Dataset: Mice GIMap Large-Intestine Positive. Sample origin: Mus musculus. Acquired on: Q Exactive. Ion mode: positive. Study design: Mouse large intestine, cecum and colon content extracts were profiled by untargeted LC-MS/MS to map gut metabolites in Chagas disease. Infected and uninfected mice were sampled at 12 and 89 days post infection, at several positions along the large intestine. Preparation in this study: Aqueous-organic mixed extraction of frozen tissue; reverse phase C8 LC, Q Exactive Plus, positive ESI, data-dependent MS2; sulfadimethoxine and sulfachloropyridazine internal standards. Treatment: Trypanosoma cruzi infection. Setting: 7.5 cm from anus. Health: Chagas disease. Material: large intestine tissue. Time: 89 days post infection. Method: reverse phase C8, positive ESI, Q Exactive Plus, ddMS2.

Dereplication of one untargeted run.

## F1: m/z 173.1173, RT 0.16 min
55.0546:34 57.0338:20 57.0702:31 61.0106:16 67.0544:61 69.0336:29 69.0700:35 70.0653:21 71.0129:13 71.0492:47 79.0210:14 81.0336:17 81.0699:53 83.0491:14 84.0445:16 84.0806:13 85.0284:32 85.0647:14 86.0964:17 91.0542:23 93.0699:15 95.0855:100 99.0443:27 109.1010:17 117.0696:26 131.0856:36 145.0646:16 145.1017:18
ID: Formula only (level 4): ion C9H17O3+; adduct uncertain.
Annotated peaks: 55.0546: C4H7+ | 57.0338: C3H5O+ | 57.0702: C4H9+ | 67.0544: C5H7+ | 69.0336: C4H5O+ | 69.0700: C5H9+ | 71.0129: C3H3O2+ | 71.0492: C4H7O+ | 81.0336: C5H5O+ | 81.0699: C6H9+ | 83.0491: C5H7O+ | 85.0284: C4H5O2+ | 85.0647: C5H9O+ | 91.0542: C7H7+ | 93.0699: C7H9+ | 95.0855: C7H11+ | 99.0443: C5H7O2+ | 109.1010: C8H13+

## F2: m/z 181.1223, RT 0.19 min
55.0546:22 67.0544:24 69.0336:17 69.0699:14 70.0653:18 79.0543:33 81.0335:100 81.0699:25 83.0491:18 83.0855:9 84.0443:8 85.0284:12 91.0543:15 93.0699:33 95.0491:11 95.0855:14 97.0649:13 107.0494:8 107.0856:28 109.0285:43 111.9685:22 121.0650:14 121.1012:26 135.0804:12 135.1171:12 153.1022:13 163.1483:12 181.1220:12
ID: Level 4: C11H17O2+.
Annotated peaks: 55.0546: C4H7+ | 67.0544: C5H7+ | 69.0336: C4H5O+ | 69.0699: C5H9+ | 79.0543: C6H7+ | 81.0335: C5H5O+ | 81.0699: C6H9+ | 83.0491: C5H7O+ | 83.0855: C6H11+ | 85.0284: C4H5O2+ | 91.0543: C7H7+ | 93.0699: C7H9+ | 95.0491: C6H7O+ | 95.0855: C7H11+ | 97.0649: C6H9O+ | 107.0494: C7H7O+ | 107.0856: C8H11+ | 109.0285: C6H5O2+ | 121.0650: C8H9O+ | 121.1012: C9H13+ | 135.0804: C9H11O+ | 135.1171: C10H15+ | 181.1220: C11H17O2+ (precursor)

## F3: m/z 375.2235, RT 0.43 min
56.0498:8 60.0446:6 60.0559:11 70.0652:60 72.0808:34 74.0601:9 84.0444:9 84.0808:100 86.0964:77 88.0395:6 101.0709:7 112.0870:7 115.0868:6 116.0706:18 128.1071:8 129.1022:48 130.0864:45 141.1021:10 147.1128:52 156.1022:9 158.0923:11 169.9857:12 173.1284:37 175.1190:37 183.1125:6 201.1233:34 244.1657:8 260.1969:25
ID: Likely formula C16H30N4O6 ([M+H]+, ion C16H31N4O6+). Class: Polypeptides. Estimated probability 0.88.
Possible structures for C16H30N4O6 [M+H]+ (probability): aspartylleucyllysine, CC(C)CC(NC(=O)C(N)CC(=O)O)C(=O)NC(CCCCN)C(=O)O (0.27) | aspartylisoleucyllysine, CCC(C)C(NC(=O)C(N)CC(=O)O)C(=O)NC(CCCCN)C(=O)O (0.06) | leucylaspartyllysine, CC(C)CC(N)C(=O)NC(CC(=O)O)C(=O)NC(CCCCN)C(=O)O (0.04) | none of these (0.63)
Annotated peaks: 56.0498: C3H6N+ | 60.0446: C2H6NO+ | 70.0652: C4H8N+ | 72.0808: C4H10N+ | 74.0601: C3H8NO+ | 84.0444: C4H6NO+ | 84.0808: C5H10N+ | 86.0964: C5H12N+ | 88.0395: C3H6NO2+ | 101.0709: C4H9N2O+ | 112.0870: C5H10N3+ | 115.0868: C5H11N2O+ | 116.0706: C5H10NO2+ | 128.1071: C7H14NO+ | 129.1022: C6H13N2O+ | 130.0864: C6H12NO2+ | 141.1021: C7H13N2O+ | 147.1128: C6H15N2O2+ | 156.1022: C8H14NO2+ | 158.0923: C6H12N3O2+ | 173.1284: C8H17N2O2+ | 175.1190: C6H15N4O2+ | 183.1125: C9H15N2O2+ | 201.1233: C9H17N2O3+ | 244.1657: C11H22N3O3+ | 260.1969: C12H26N3O3+

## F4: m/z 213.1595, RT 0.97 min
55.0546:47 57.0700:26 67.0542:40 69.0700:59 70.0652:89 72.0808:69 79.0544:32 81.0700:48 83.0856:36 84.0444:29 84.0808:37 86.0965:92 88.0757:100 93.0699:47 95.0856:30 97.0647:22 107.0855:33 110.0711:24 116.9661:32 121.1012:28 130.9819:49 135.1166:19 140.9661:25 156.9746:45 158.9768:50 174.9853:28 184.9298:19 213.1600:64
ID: The ion is C11H21N2O2+. Estimated probability 0.92.
Annotated peaks: 55.0546: C4H7+ | 57.0700: C4H9+ | 67.0542: C5H7+ | 69.0700: C5H9+ | 70.0652: C4H8N+ | 72.0808: C4H10N+ | 79.0544: C6H7+ | 81.0700: C6H9+ | 83.0856: C6H11+ | 84.0444: C4H6NO+ | 84.0808: C5H10N+ | 86.0965: C5H12N+ | 88.0757: C4H10NO+ | 93.0699: C7H9+ | 95.0856: C7H11+ | 97.0647: C6H9O+ | 107.0855: C8H11+ | 121.1012: C9H13+ | 135.1166: C10H15+ | 213.1600: C11H21N2O2+ (precursor)

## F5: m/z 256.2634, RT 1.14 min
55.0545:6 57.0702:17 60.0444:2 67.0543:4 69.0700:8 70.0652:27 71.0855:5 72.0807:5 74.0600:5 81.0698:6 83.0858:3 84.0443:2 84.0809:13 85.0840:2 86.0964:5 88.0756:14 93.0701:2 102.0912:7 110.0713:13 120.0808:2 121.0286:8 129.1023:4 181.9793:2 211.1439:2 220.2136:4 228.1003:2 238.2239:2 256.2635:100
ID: The ion is C16H34NO+. Estimated probability 1.00.
Possible structures for C16H33NO [M+H]+ (probability): Palmitamide, CCCCCCCCCCCCCCCC(N)=O (0.12) | none of these (0.88)
Annotated peaks: 55.0545: C4H7+ | 57.0702: C4H9+ | 60.0444: C2H6NO+ | 67.0543: C5H7+ | 69.0700: C5H9+ | 70.0652: C4H8N+ | 71.0855: C5H11+ | 72.0807: C4H10N+ | 74.0600: C3H8NO+ | 81.0698: C6H9+ | 83.0858: C6H11+ | 84.0809: C5H10N+ | 86.0964: C5H12N+ | 88.0756: C4H10NO+ | 93.0701: C7H9+ | 102.0912: C5H12NO+ | 256.2635: C16H34NO+ (precursor)
